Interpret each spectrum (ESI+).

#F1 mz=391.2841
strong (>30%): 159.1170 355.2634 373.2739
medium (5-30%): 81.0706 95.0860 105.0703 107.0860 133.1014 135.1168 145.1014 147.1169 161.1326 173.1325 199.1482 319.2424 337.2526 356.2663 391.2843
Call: C24H39O4+; most likely C24H38O4 as [M+H]+. No structure assigned. Class: Steroids and steroid derivatives. Elutes at 283 s.
Ranked candidates for C24H38O4 [M+H]+: CC(CCC(=O)O)C1CCC2C3CC(=O)C4CC(O)CCC4(C)C3CCC12C: 0.09; 3beta,7beta-Dihydroxychol-5-en-24-oic Acid, CC(CCC(=O)O)C1CCC2C3C(O)C=C4CC(O)CCC4(C)C3CCC12C: 0.05; not listed: 0.86
Assigned peaks: 391.2843 precursor; 373.2739 C24H37O3+ (H2O lost); 355.2634 C24H35O2+ (2 H2O lost); 337.2526 C24H33O+ (3 H2O lost); 319.2424 C24H31+ (H8O4 lost); 199.1482 C15H19+ (C9H20O4 lost); 173.1325 C13H17+; 161.1326 C12H17+; 159.1170 C12H15+; 147.1169 C11H15+; 145.1014 C11H13+; 135.1168 C10H15+; 133.1014 C10H13+; 107.0860 C8H11+; 105.0703 C8H9+; 95.0860 C7H11+; 81.0706 C6H9+

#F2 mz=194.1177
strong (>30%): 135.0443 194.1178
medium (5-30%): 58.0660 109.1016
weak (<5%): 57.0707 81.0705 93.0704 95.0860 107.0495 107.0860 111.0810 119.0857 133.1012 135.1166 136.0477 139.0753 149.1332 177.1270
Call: The ion is C11H16NO2+. Elutes at 286 s.
Ranked candidates for C11H16NO2 [M]+: (4-carboxyphenyl)methyl-trimethylazanium, C[N+](C)(C)Cc1ccc(C(=O)O)cc1: 0.30; not listed: 0.70
Assigned peaks: 194.1178 precursor; 139.0753 C8H11O2+ (C3H5N lost); 135.1166 C10H15+ (CHNO2 lost); 135.0443 C8H7O2+ (C3H9N lost); 133.1012 C10H13+ (CH3NO2 lost); 111.0810 C7H11O+ (C4H5NO lost); 109.1016 C8H13+ (C3H3NO2 lost); 107.0495 C7H7O+ (C4H9NO lost); 95.0860 C7H11+ (C4H5NO2 lost); 93.0704 C7H9+ (C4H7NO2 lost); 58.0660 C3H8N+ (C8H8O2 lost); 57.0707 C4H9+ (C7H7NO2 lost)

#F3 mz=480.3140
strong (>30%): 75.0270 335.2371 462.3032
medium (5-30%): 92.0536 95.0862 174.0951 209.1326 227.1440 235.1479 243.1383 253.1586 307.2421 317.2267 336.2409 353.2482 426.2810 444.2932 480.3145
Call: C27H46NO4S+; most likely C27H45NO4S as [M+H]+. No structure assigned. Class: Steroids and steroid derivatives. Elutes at 289 s.
Ranked candidates for C27H45NO4S [M+H]+: CSCCNC(=O)CCC(C)C1CCC2C3C(O)CC4CC(O)CCC4(C)C3CC(=O)C12C (in silico): 0.14; not listed: 0.86
Assigned peaks: 480.3145 precursor; 444.2932 C27H42NO2S+ (2 H2O lost); 426.2810 C24H42O4S+•; 353.2482 C24H33O2+ (C3H13NO2S lost); 335.2371 C24H31O+ (C3H15NO3S lost); 317.2267 C24H29+ (C3H17NO4S lost); 253.1586 C18H21O+; 243.1383 C16H19O2+; 235.1479 C18H19+; 227.1440 C16H19O+; 209.1326 C16H17+; 174.0951 C8H16NOS+; 95.0862 C7H11+; 92.0536 C3H10NS+; 75.0270 C3H7S+

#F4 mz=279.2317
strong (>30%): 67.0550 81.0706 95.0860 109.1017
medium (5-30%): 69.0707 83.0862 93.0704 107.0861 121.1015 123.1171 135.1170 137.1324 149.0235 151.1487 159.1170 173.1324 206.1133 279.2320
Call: The ion is C18H31O2+. Class: Fatty Acyls. Elutes at 291 s.
Assigned peaks: 279.2320 precursor; 151.1487 C11H19+ (C7H12O2 lost); 137.1324 C10H17+ (C8H14O2 lost); 135.1170 C10H15+ (C8H16O2 lost); 123.1171 C9H15+ (C9H16O2 lost); 121.1015 C9H13+ (C9H18O2 lost); 109.1017 C8H13+ (C10H18O2 lost); 107.0861 C8H11+ (C10H20O2 lost); 95.0860 C7H11+ (C11H20O2 lost); 93.0704 C7H9+ (C11H22O2 lost); 83.0862 C6H11+ (C12H20O2 lost); 81.0706 C6H9+ (C12H22O2 lost); 69.0707 C5H9+; 67.0550 C5H7+

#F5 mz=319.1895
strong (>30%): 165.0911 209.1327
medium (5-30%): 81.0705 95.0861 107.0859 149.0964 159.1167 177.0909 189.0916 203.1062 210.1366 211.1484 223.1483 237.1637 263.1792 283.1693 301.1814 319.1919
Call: The ion is C19H27O4+. Elutes at 295 s.
Assigned peaks: 319.1919 precursor; 301.1814 C19H25O3+ (H2O lost); 283.1693 C19H23O2+ (2 H2O lost); 237.1637 C18H21+ (CH6O4 lost); 223.1483 C17H19+ (C2H8O4 lost); 211.1484 C16H19+ (C3H8O4 lost); 209.1327 C16H17+ (C3H10O4 lost); 203.1062 C13H15O2+ (C6H12O2 lost); 189.0916 C12H13O2+ (C7H14O2 lost); 177.0909 C11H13O2+ (C8H14O2 lost); 165.0911 C10H13O2+ (C9H14O2 lost); 159.1167 C12H15+ (C7H12O4 lost); 149.0964 C10H13O+ (C9H14O3 lost); 107.0859 C8H11+; 95.0861 C7H11+; 81.0705 C6H9+

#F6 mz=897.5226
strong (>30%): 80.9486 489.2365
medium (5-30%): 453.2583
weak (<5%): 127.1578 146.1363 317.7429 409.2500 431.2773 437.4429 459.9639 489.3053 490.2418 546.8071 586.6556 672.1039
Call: Unknown. Elutes at 296 s.

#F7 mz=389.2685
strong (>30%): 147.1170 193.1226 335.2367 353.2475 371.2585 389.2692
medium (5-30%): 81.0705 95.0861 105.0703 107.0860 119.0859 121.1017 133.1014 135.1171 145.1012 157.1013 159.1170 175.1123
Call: C24H37O4+; most likely C24H36O4 as [M+H]+. No structure assigned. Class: Steroids and steroid derivatives. Elutes at 299 s.
Ranked candidates for C24H36O4 [M+H]+: 3beta-Hydroxy-11-oxo-5beta-chol-8-en-24-oic Acid, CC(CCC(=O)O)C1CCC2C3=C(C(=O)CC21C)C1(C)CCC(O)CC1CC3: 0.18; 3beta-Hydroxy-7-oxochol-5-en-24-oic Acid, CC(CCC(=O)O)C1CCC2C3C(=O)C=C4CC(O)CCC4(C)C3CCC12C: 0.09; 3,6-Diketocholanic acid, CC(CCC(=O)O)C1CCC2C3CC(=O)C4CC(=O)CCC4(C)C3CCC12C: 0.04; not listed: 0.69
Assigned peaks: 389.2692 precursor; 371.2585 C24H35O3+ (H2O lost); 353.2475 C24H33O2+ (2 H2O lost); 335.2367 C24H31O+ (3 H2O lost); 193.1226 C12H17O2+ (C12H20O2 lost); 175.1123 C12H15O+; 159.1170 C12H15+; 157.1013 C12H13+; 147.1170 C11H15+; 145.1012 C11H13+; 135.1171 C10H15+; 133.1014 C10H13+; 121.1017 C9H13+; 119.0859 C9H11+; 107.0860 C8H11+; 105.0703 C8H9+; 95.0861 C7H11+; 81.0705 C6H9+

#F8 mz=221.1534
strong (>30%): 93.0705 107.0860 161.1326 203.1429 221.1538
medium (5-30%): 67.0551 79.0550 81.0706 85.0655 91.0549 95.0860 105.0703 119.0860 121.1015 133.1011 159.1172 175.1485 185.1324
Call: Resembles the [M+H-H2O]+ spectrum of Walleminone (C=C1CC(O)C(O)C(C)C(=O)CC2C1CC2(C)C, m/z 235.1693); the precursor differs by -CH2. That gives C14H21O2+. The scaffold is a hypothesis. Elutes at 299 s.
Assigned peaks: 221.1538 precursor; 203.1429 C14H19O+ (H2O lost); 185.1324 C14H17+ (2 H2O lost); 175.1485 C13H19+ (CH2O2 lost); 161.1326 C12H17+ (C2H4O2 lost); 159.1172 C12H15+ (C2H6O2 lost); 133.1011 C10H13+ (C4H8O2 lost); 121.1015 C9H13+ (C5H8O2 lost); 119.0860 C9H11+ (C5H10O2 lost); 107.0860 C8H11+ (C6H10O2 lost); 105.0703 C8H9+ (C6H12O2 lost); 95.0860 C7H11+ (C7H10O2 lost); 93.0705 C7H9+ (C7H12O2 lost); 91.0549 C7H7+ (C7H14O2 lost); 81.0706 C6H9+ (C8H12O2 lost); 79.0550 C6H7+ (C8H14O2 lost); 67.0551 C5H7+ (C9H14O2 lost)

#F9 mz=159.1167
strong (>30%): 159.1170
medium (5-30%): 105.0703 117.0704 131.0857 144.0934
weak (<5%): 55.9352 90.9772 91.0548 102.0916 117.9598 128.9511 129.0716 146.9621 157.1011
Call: The ion is C12H15+. Elutes at 301 s.
Ranked candidates for C12H16O [M+H-H2O]+: 4,6-dimethyl-1,2,3,4-tetrahydronaphthalen-1-ol, Cc1ccc2c(c1)C(C)CCC2O: 0.09; 1,6-dimethyl-3,4-dihydro-2H-naphthalen-1-ol, Cc1ccc2c(c1)CCCC2(C)O: 0.09; 4,5-dimethyl-1,2,3,4-tetrahydronaphthalen-1-ol, Cc1cccc2c1C(C)CCC2O: 0.05; 2,2,5-trimethyl-1,3-dihydroinden-1-ol, Cc1ccc2c(c1)CC(C)(C)C2O: 0.03; not listed: 0.74
Assigned peaks: 159.1170 precursor; 144.0934 C11H12+•; 131.0857 C10H11+ (C2H4 lost); 117.0704 C9H9+ (C3H6 lost); 105.0703 C8H9+ (C4H6 lost); 91.0548 C7H7+ (C5H8 lost)

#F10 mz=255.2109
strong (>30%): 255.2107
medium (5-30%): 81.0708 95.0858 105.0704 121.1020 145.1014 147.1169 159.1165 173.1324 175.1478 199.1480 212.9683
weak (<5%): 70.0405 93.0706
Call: The ion is C19H27+. Elutes at 305 s.
Assigned peaks: 255.2107 precursor; 199.1480 C15H19+ (C4H8 lost); 175.1478 C13H19+ (C6H8 lost); 173.1324 C13H17+ (C6H10 lost); 159.1165 C12H15+ (C7H12 lost); 147.1169 C11H15+ (C8H12 lost); 145.1014 C11H13+ (C8H14 lost); 121.1020 C9H13+ (C10H14 lost); 105.0704 C8H9+ (C11H18 lost); 95.0858 C7H11+ (C12H16 lost); 93.0706 C7H9+ (C12H18 lost); 81.0708 C6H9+ (C13H18 lost)

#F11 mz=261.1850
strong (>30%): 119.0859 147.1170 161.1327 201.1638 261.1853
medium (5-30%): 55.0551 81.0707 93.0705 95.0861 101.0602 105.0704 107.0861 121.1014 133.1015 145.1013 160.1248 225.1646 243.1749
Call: The ion is C17H25O2+. Elutes at 305 s.
Assigned peaks: 261.1853 precursor; 243.1749 C17H23O+ (H2O lost); 225.1646 C17H21+ (2 H2O lost); 201.1638 C15H21+ (C2H4O2 lost); 161.1327 C12H17+ (C5H8O2 lost); 160.1248 C12H16+•; 147.1170 C11H15+ (C6H10O2 lost); 145.1013 C11H13+ (C6H12O2 lost); 133.1015 C10H13+ (C7H12O2 lost); 121.1014 C9H13+ (C8H12O2 lost); 119.0859 C9H11+ (C8H14O2 lost); 107.0861 C8H11+ (C9H14O2 lost); 105.0704 C8H9+ (C9H16O2 lost); 101.0602 C5H9O2+ (C12H16 lost); 95.0861 C7H11+ (C10H14O2 lost); 93.0705 C7H9+ (C10H16O2 lost); 81.0707 C6H9+ (C11H16O2 lost); 55.0551 C4H7+

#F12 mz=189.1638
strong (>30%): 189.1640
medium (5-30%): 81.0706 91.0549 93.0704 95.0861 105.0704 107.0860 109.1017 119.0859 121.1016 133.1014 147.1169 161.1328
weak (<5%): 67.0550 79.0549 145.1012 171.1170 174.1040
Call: The ion is C14H21+. Elutes at 305 s.
Assigned peaks: 189.1640 precursor; 161.1328 C12H17+ (C2H4 lost); 147.1169 C11H15+ (C3H6 lost); 145.1012 C11H13+ (C3H8 lost); 133.1014 C10H13+ (C4H8 lost); 121.1016 C9H13+ (C5H8 lost); 119.0859 C9H11+ (C5H10 lost); 109.1017 C8H13+ (C6H8 lost); 107.0860 C8H11+ (C6H10 lost); 105.0704 C8H9+ (C6H12 lost); 95.0861 C7H11+ (C7H10 lost); 93.0704 C7H9+ (C7H12 lost); 91.0549 C7H7+ (C7H14 lost); 81.0706 C6H9+ (C8H12 lost); 79.0549 C6H7+ (C8H14 lost); 67.0550 C5H7+ (C9H14 lost)

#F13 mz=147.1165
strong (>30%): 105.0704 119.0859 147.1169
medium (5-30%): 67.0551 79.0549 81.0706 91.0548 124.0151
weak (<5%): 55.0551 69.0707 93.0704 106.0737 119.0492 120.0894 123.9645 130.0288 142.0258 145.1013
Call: The ion is C11H15+. Elutes at 306 s.
Assigned peaks: 147.1169 precursor; 119.0859 C9H11+ (C2H4 lost); 105.0704 C8H9+ (C3H6 lost); 93.0704 C7H9+ (C4H6 lost); 91.0548 C7H7+ (C4H8 lost); 81.0706 C6H9+ (C5H6 lost); 79.0549 C6H7+ (C5H8 lost); 69.0707 C5H9+ (C6H6 lost); 67.0551 C5H7+ (C6H8 lost); 55.0551 C4H7+ (C7H8 lost)

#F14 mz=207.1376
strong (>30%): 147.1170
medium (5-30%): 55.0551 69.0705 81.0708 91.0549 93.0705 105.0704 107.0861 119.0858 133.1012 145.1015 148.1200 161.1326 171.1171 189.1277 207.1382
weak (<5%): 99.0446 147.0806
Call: The ion is C13H19O2+. Elutes at 306 s.
Assigned peaks: 207.1382 precursor; 189.1277 C13H17O+ (H2O lost); 171.1171 C13H15+ (2 H2O lost); 161.1326 C12H17+ (CH2O2 lost); 147.1170 C11H15+ (C2H4O2 lost); 145.1015 C11H13+ (C2H6O2 lost); 133.1012 C10H13+ (C3H6O2 lost); 119.0858 C9H11+ (C4H8O2 lost); 107.0861 C8H11+ (C5H8O2 lost); 105.0704 C8H9+ (C5H10O2 lost); 93.0705 C7H9+ (C6H10O2 lost); 91.0549 C7H7+ (C6H12O2 lost); 81.0708 C6H9+ (C7H10O2 lost); 69.0705 C5H9+ (C8H10O2 lost); 55.0551 C4H7+ (C9H12O2 lost)

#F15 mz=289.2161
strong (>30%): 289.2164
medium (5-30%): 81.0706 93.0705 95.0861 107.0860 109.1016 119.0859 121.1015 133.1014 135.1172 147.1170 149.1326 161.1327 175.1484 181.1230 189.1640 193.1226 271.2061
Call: The ion is C19H29O2+. Elutes at 306 s.
Assigned peaks: 289.2164 precursor; 271.2061 C19H27O+ (H2O lost); 193.1226 C12H17O2+ (C7H12 lost); 189.1640 C14H21+ (C5H8O2 lost); 181.1230 C11H17O2+ (C8H12 lost); 175.1484 C13H19+ (C6H10O2 lost); 161.1327 C12H17+ (C7H12O2 lost); 149.1326 C11H17+ (C8H12O2 lost); 147.1170 C11H15+ (C8H14O2 lost); 135.1172 C10H15+ (C9H14O2 lost); 133.1014 C10H13+ (C9H16O2 lost); 121.1015 C9H13+ (C10H16O2 lost); 119.0859 C9H11+ (C10H18O2 lost); 109.1016 C8H13+ (C11H16O2 lost); 107.0860 C8H11+ (C11H18O2 lost); 95.0861 C7H11+ (C12H18O2 lost); 93.0705 C7H9+ (C12H20O2 lost); 81.0706 C6H9+

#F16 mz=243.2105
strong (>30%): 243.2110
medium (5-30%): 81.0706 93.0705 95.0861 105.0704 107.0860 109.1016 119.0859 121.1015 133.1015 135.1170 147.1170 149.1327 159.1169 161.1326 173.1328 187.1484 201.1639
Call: The ion is C18H27+. Elutes at 307 s.
Assigned peaks: 243.2110 precursor; 201.1639 C15H21+ (C3H6 lost); 187.1484 C14H19+ (C4H8 lost); 173.1328 C13H17+ (C5H10 lost); 161.1326 C12H17+ (C6H10 lost); 159.1169 C12H15+ (C6H12 lost); 149.1327 C11H17+ (C7H10 lost); 147.1170 C11H15+ (C7H12 lost); 135.1170 C10H15+ (C8H12 lost); 133.1015 C10H13+ (C8H14 lost); 121.1015 C9H13+ (C9H14 lost); 119.0859 C9H11+ (C9H16 lost); 109.1016 C8H13+ (C10H14 lost); 107.0860 C8H11+ (C10H16 lost); 105.0704 C8H9+ (C10H18 lost); 95.0861 C7H11+ (C11H16 lost); 93.0705 C7H9+ (C11H18 lost); 81.0706 C6H9+ (C12H18 lost)

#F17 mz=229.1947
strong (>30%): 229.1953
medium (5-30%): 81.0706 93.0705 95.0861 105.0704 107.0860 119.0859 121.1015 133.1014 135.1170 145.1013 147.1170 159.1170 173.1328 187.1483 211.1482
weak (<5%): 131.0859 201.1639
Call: The ion is C17H25+. Elutes at 307 s.
Assigned peaks: 229.1953 precursor; 201.1639 C15H21+ (C2H4 lost); 187.1483 C14H19+ (C3H6 lost); 173.1328 C13H17+ (C4H8 lost); 159.1170 C12H15+ (C5H10 lost); 147.1170 C11H15+ (C6H10 lost); 145.1013 C11H13+ (C6H12 lost); 135.1170 C10H15+ (C7H10 lost); 133.1014 C10H13+ (C7H12 lost); 131.0859 C10H11+ (C7H14 lost); 121.1015 C9H13+ (C8H12 lost); 119.0859 C9H11+ (C8H14 lost); 107.0860 C8H11+ (C9H14 lost); 105.0704 C8H9+ (C9H16 lost); 95.0861 C7H11+ (C10H14 lost); 93.0705 C7H9+ (C10H16 lost); 81.0706 C6H9+ (C11H16 lost)

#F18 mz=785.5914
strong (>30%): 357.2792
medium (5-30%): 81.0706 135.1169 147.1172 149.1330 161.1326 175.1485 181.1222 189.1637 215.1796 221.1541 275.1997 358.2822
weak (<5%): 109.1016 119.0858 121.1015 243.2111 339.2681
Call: The ion is C48H81O8+. Class: Steroids and steroid derivatives. Elutes at 308 s.
Ranked candidates for C24H40O4 [2M+H]+: Hyodeoxycholic acid, CC(CCC(=O)O)C1CCC2C3CC(O)C4CC(O)CCC4(C)C3CCC12C: 0.30; ChenoDeoxyCholic acid, CC(CCC(=O)O)C1CCC2C3C(O)CC4CC(O)CCC4(C)C3CCC12C: 0.12; CC(CCC(=O)O)C1CCC2C3CCC4CC(O)CCC4(C)C3C(O)CC12C: 0.04; not listed: 0.54
Assigned peaks: 357.2792 C24H37O2+; 339.2681 C24H35O+; 243.2111 C18H27+; 221.1541 C14H21O2+; 215.1796 C16H23+; 189.1637 C14H21+; 181.1222 C11H17O2+; 175.1485 C13H19+; 161.1326 C12H17+; 149.1330 C11H17+; 147.1172 C11H15+; 135.1169 C10H15+; 121.1015 C9H13+; 119.0858 C9H11+; 109.1016 C8H13+; 81.0706 C6H9+

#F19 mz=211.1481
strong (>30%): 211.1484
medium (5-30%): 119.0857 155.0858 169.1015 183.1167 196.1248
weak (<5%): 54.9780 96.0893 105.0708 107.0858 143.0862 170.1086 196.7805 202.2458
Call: The ion is C16H19+. Elutes at 308 s.
Assigned peaks: 211.1484 precursor; 196.1248 C15H16+•; 183.1167 C14H15+ (C2H4 lost); 170.1086 C13H14+•; 169.1015 C13H13+ (C3H6 lost); 155.0858 C12H11+ (C4H8 lost); 143.0862 C11H11+ (C5H8 lost); 119.0857 C9H11+ (C7H8 lost); 107.0858 C8H11+ (C8H8 lost); 105.0708 C8H9+ (C8H10 lost)

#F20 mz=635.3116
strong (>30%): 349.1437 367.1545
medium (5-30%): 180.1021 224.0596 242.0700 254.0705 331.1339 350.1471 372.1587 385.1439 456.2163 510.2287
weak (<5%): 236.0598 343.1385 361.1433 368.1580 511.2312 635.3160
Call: No annotation. Elutes at 309 s.

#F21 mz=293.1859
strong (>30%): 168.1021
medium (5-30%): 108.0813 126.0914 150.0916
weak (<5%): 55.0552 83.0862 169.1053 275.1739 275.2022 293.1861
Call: The ion is C16H25N2O3+. Elutes at 310 s.
Assigned peaks: 293.1861 precursor; 168.1021 C9H14NO2+ (C7H11NO lost); 150.0916 C9H12NO+ (C7H13NO2 lost); 126.0914 C7H12NO+ (C9H13NO2 lost); 108.0813 C7H10N+ (C9H15NO3 lost); 83.0862 C6H11+

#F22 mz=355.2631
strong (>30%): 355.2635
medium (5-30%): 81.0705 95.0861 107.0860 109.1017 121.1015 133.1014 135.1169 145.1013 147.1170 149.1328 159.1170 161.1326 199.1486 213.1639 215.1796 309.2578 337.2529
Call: 12-Ketolithocholic acid, C24H38O4, [M+H-2H2O]+, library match (level 2). SMILES CC(CCC(=O)O)C1CCC2C3CCC4CC(O)CCC4(C)C3CC(=O)C12C The isomer CC(C=CC(=O)O)C1CCC2C3CCC4CC(O)CCC4(C)C3CC(O)C12C fits about as well. Elutes at 311 s.
Assigned peaks: 355.2635 precursor; 337.2529 C24H33O+ (H2O lost); 309.2578 C23H33+ (CH2O2 lost); 215.1796 C16H23+ (C8H12O2 lost); 213.1639 C16H21+ (C8H14O2 lost); 199.1486 C15H19+ (C9H16O2 lost); 161.1326 C12H17+ (C12H18O2 lost); 159.1170 C12H15+ (C12H20O2 lost); 149.1328 C11H17+; 147.1170 C11H15+; 145.1013 C11H13+; 135.1169 C10H15+; 133.1014 C10H13+; 121.1015 C9H13+; 109.1017 C8H13+; 107.0860 C8H11+; 95.0861 C7H11+

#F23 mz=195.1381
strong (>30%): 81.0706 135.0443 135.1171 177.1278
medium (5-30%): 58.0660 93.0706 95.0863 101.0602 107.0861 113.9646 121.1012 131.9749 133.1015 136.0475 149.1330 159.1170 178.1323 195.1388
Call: C12H19O2+; most likely C12H18O2 as [M+H]+. No structure assigned. Class: Lactones. Elutes at 312 s.
Assigned peaks: 195.1388 precursor; 177.1278 C12H17O+ (H2O lost); 159.1170 C12H15+ (2 H2O lost); 149.1330 C11H17+ (CH2O2 lost); 135.1171 C10H15+ (C2H4O2 lost); 133.1015 C10H13+ (C2H6O2 lost); 121.1012 C9H13+ (C3H6O2 lost); 107.0861 C8H11+ (C4H8O2 lost); 101.0602 C5H9O2+ (C7H10 lost); 95.0863 C7H11+ (C5H8O2 lost); 93.0706 C7H9+ (C5H10O2 lost); 81.0706 C6H9+ (C6H10O2 lost)

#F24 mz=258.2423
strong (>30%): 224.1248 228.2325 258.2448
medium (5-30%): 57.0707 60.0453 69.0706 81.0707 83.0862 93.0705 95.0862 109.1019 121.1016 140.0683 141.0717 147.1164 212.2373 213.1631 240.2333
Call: The ion is C15H32NO2+. Elutes at 312 s.
Assigned peaks: 258.2448 precursor; 240.2333 C15H30NO+ (H2O lost); 228.2325 C14H30NO+ (CH2O lost); 212.2373 C14H30N+ (CH2O2 lost); 121.1016 C9H13+ (C6H19NO2 lost); 109.1019 C8H13+ (C7H19NO2 lost); 95.0862 C7H11+ (C8H21NO2 lost); 93.0705 C7H9+ (C8H23NO2 lost); 83.0862 C6H11+ (C9H21NO2 lost); 81.0707 C6H9+ (C9H23NO2 lost); 69.0706 C5H9+ (C10H23NO2 lost); 60.0453 C2H6NO+ (C13H26O lost); 57.0707 C4H9+

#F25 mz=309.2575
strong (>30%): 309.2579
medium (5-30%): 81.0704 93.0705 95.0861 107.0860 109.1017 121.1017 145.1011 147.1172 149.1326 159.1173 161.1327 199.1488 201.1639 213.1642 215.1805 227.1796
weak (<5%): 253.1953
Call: The ion is C23H33+. Another ion of the same compound would help confirm this. Elutes at 314 s.
Assigned peaks: 309.2579 precursor; 253.1953 C19H25+ (C4H8 lost); 227.1796 C17H23+ (C6H10 lost); 215.1805 C16H23+ (C7H10 lost); 213.1642 C16H21+ (C7H12 lost); 201.1639 C15H21+ (C8H12 lost); 199.1488 C15H19+ (C8H14 lost); 161.1327 C12H17+ (C11H16 lost); 159.1173 C12H15+ (C11H18 lost); 149.1326 C11H17+ (C12H16 lost); 147.1172 C11H15+ (C12H18 lost); 145.1011 C11H13+ (C12H20 lost); 121.1017 C9H13+ (C14H20 lost); 109.1017 C8H13+; 107.0860 C8H11+; 95.0861 C7H11+; 93.0705 C7H9+; 81.0704 C6H9+

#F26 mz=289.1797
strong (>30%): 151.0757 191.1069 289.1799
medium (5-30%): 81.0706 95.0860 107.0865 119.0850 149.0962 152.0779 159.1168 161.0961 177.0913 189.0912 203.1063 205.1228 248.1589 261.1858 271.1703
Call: The ion is C18H25O3+. Elutes at 315 s.
Assigned peaks: 289.1799 precursor; 271.1703 C18H23O2+ (H2O lost); 261.1858 C17H25O2+ (CO lost); 205.1228 C13H17O2+ (C5H8O lost); 203.1063 C13H15O2+ (C5H10O lost); 191.1069 C12H15O2+ (C6H10O lost); 189.0912 C12H13O2+ (C6H12O lost); 177.0913 C11H13O2+ (C7H12O lost); 161.0961 C11H13O+ (C7H12O2 lost); 159.1168 C12H15+ (C6H10O3 lost); 151.0757 C9H11O2+ (C9H14O lost); 149.0962 C10H13O+ (C8H12O2 lost); 119.0850 C9H11+ (C9H14O3 lost); 107.0865 C8H11+ (C10H14O3 lost); 95.0860 C7H11+ (C11H14O3 lost); 81.0706 C6H9+

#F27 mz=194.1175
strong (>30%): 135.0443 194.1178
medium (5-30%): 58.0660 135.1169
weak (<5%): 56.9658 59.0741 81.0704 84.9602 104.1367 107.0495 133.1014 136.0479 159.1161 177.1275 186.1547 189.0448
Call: The ion is C11H16NO2+. Elutes at 317 s.
Ranked candidates for C11H16NO2 [M]+: (4-carboxyphenyl)methyl-trimethylazanium, C[N+](C)(C)Cc1ccc(C(=O)O)cc1: 0.30; not listed: 0.70
Assigned peaks: 194.1178 precursor; 135.1169 C10H15+ (CHNO2 lost); 135.0443 C8H7O2+ (C3H9N lost); 133.1014 C10H13+ (CH3NO2 lost); 107.0495 C7H7O+ (C4H9NO lost); 81.0704 C6H9+ (C5H7NO2 lost); 58.0660 C3H8N+ (C8H8O2 lost)

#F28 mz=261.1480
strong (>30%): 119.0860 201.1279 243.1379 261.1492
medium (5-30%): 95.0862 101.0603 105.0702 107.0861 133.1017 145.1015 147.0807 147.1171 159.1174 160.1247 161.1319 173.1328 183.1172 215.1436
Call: The ion is C16H21O3+. Elutes at 319 s.
Assigned peaks: 261.1492 precursor; 243.1379 C16H19O2+ (H2O lost); 215.1436 C15H19O+ (CH2O2 lost); 201.1279 C14H17O+ (C2H4O2 lost); 183.1172 C14H15+ (C2H6O3 lost); 173.1328 C13H17+ (C3H4O3 lost); 161.1319 C12H17+ (C4H4O3 lost); 160.1247 C12H16+•; 159.1174 C12H15+ (C4H6O3 lost); 147.1171 C11H15+ (C5H6O3 lost); 147.0807 C10H11O+ (C6H10O2 lost); 145.1015 C11H13+ (C5H8O3 lost); 133.1017 C10H13+ (C6H8O3 lost); 119.0860 C9H11+ (C7H10O3 lost); 107.0861 C8H11+ (C8H10O3 lost); 105.0702 C8H9+ (C8H12O3 lost); 101.0603 C5H9O2+ (C11H12O lost); 95.0862 C7H11+ (C9H10O3 lost)

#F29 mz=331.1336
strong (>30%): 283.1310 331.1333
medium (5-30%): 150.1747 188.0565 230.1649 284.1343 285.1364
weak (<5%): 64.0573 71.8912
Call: No annotation. Elutes at 319 s.

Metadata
Organism or sample type: Rattus norvegicus
Acquired on: Q Exactive
Study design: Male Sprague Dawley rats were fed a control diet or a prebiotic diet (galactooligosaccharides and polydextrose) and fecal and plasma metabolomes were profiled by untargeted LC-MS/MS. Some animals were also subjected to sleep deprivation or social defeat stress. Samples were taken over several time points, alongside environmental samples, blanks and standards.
This injection: sleep: sleep deprivation; time: time point 4; strain: Sprague Dawley; method: C18 reverse phase, positive mode, Q Exactive; material: feces; treatment: prebiotic diet (GOS and polydextrose); latitude and longitude as deposited: 42.06 N, 87.67 W; extract: methanol-water methanol-water (1:1)
Title: ONR Primary - Stool and Plasma
Accession: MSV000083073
